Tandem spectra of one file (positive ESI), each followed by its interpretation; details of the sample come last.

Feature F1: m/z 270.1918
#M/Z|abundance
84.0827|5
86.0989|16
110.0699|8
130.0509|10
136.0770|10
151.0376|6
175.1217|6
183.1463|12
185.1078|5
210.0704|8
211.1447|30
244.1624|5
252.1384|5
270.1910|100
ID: Unknown. RT = 1.4 min

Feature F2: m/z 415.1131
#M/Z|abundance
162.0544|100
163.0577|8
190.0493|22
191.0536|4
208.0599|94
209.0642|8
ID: The ion is C20H19N2O8+. Estimated probability 0.98. RT = 1.7 min.
Fragment ions: 162.0544 C9H8NO2+; 190.0493 C10H8NO3+; 208.0599 C10H10NO4+

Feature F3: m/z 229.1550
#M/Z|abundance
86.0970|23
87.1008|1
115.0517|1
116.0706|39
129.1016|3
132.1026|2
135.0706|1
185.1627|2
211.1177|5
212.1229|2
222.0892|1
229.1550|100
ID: C11H21N2O3+; most likely C11H20N2O3 as [M+H]+. No structure assigned. Class: Carboxylic acids and derivatives. Estimated probability 0.96. RT = 1.5 min.
Ranked candidates for C11H20N2O3 [M+H]+: H-Ile-Pro-OH, CCC(C)C(N)C(=O)N1CCCC1C(=O)O: 9%; Leucylproline, CC(C)CC(N)C(=O)N1CCCC1C(=O)O: 9%; something else: 82%
Fragment ions: 86.0970 C5H12N+; 116.0706 C5H10NO2+; 129.1016 C6H13N2O+; 132.1026 C6H14NO2+; 229.1550 precursor

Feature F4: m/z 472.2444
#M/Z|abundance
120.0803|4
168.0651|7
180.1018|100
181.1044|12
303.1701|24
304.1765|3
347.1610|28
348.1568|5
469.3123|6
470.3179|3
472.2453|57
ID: No annotation. RT = 3.6 min

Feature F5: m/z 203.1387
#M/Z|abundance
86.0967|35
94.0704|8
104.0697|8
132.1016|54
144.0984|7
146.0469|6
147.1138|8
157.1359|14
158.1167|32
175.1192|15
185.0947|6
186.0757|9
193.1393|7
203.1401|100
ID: C9H19N2O3+; most likely C9H18N2O3 as [M+H]+. No structure assigned. Class: Carboxylic acids and derivatives. Estimated probability 0.91. RT = 0.5 min.
Ranked candidates for C9H18N2O3 [M+H]+: Ala-Ile, CCC(C)C(NC(=O)C(C)N)C(=O)O: 21%; Ala-Leu, CC(C)CC(NC(=O)C(C)N)C(=O)O: 18%; something else: 61%
Fragment ions: 86.0967 C5H12N+; 132.1016 C6H14NO2+; 147.1138 C6H15N2O2+; 158.1167 C8H16NO2+; 203.1401 precursor

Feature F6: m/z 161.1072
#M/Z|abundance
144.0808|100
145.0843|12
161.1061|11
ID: C10H13N2+; most likely C10H12N2 as [M+H]+. No structure assigned. Class: Indoles and derivatives. Estimated probability 0.97. RT = 1.5 min.
Ranked candidates for C10H12N2 [M+H]+: Tryptamine, NCCc1c[nH]c2ccccc12: 20%; something else: 80%
Fragment ions: 144.0808 C10H10N+; 161.1061 precursor

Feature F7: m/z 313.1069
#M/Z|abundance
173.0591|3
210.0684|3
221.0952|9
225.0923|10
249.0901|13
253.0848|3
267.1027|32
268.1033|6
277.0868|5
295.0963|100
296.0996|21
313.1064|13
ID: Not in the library, but it fragments like Hydrangenol (O=C1OC(c2ccc(O)cc2)Cc2cccc(O)c21) offset by +56.0262 = +C3H4O. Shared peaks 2, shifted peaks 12. Formula C18H16O5, [M+H]+. Treat the relationship as a lead only. RT = 2.9 min.
Fragment ions: 221.0952 C16H13O+; 225.0923 C15H13O2+; 249.0901 C17H13O2+; 267.1027 C17H15O3+; 277.0868 C18H13O3+; 295.0963 C18H15O4+; 313.1064 precursor

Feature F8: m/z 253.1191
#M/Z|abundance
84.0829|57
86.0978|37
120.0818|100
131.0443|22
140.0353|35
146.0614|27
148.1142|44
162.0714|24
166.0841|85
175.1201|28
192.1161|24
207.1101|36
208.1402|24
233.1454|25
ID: Not annotated. RT = 1.3 min

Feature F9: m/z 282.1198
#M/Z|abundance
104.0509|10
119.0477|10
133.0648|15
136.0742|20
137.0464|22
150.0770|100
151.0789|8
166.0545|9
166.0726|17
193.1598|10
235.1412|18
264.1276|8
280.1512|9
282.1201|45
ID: The ion is C11H16N5O4+. Estimated probability 0.98. RT = 1.0 min.
Fragment ions: 136.0742 C6H8N4+•; 137.0464 C5H5N4O+; 150.0770 C6H8N5+; 166.0726 C6H8N5O+; 282.1201 precursor

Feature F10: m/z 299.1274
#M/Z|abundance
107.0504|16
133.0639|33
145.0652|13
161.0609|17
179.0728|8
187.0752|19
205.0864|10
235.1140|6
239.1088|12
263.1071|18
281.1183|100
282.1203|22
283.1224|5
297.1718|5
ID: The ion is C18H19O4+. This ion alone may not settle the call. Estimated probability 0.91. RT = 2.7 min.
Fragment ions: 133.0639 C9H9O+; 145.0652 C10H9O+; 187.0752 C12H11O2+; 205.0864 C12H13O3+; 263.1071 C18H15O2+; 281.1183 C18H17O3+

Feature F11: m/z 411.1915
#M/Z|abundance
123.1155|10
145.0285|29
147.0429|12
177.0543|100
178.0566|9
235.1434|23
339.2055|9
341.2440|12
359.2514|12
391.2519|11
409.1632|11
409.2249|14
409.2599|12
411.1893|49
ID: C23H27N2O5+; most likely C23H26N2O5 as [M+H]+. No structure assigned. Class: Cinnamic acids and derivatives. Estimated probability 0.92. RT = 3.5 min.
Ranked candidates for C23H26N2O5 [M+H]+: COc1cc(C=CC(=O)NCCCCNC(=O)C=Cc2ccc(O)cc2)ccc1O: 33%; COc1ccc(C=CC(=O)NCCCCNC(=O)C=Cc2cccc(O)c2)cc1O: 5%; Coumaroyl feruloylputrescine, COc1cc(C=CC(=O)N(CCCCN)C(=O)C=Cc2ccc(O)cc2)ccc1O: 4%; something else: 58%
Fragment ions: 145.0285 C9H5O2+; 177.0543 C10H9O3+; 235.1434 C13H19N2O2+; 339.2055 C21H27N2O2+; 411.1893 precursor

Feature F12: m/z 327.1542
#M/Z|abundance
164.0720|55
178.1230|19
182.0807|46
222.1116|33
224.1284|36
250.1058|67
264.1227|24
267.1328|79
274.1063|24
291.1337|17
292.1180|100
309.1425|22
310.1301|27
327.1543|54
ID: The ion is C15H23N2O6+. Estimated probability 0.99. RT = 2.2 min.
Fragment ions: 178.1230 C11H16NO+; 182.0807 C9H12NO3+; 222.1116 C12H16NO3+; 224.1284 C12H18NO3+; 264.1227 C14H18NO4+; 267.1328 C13H19N2O4+; 274.1063 C15H16NO4+; 291.1337 C15H19N2O4+; 292.1180 C15H18NO5+; 310.1301 C15H20NO6+; 327.1543 precursor

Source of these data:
Source: Mus musculus
MS platform: maXis
Treatment: Streptococcus with saline
Material: cecum
Title: CalTech murine model autism study
Tags: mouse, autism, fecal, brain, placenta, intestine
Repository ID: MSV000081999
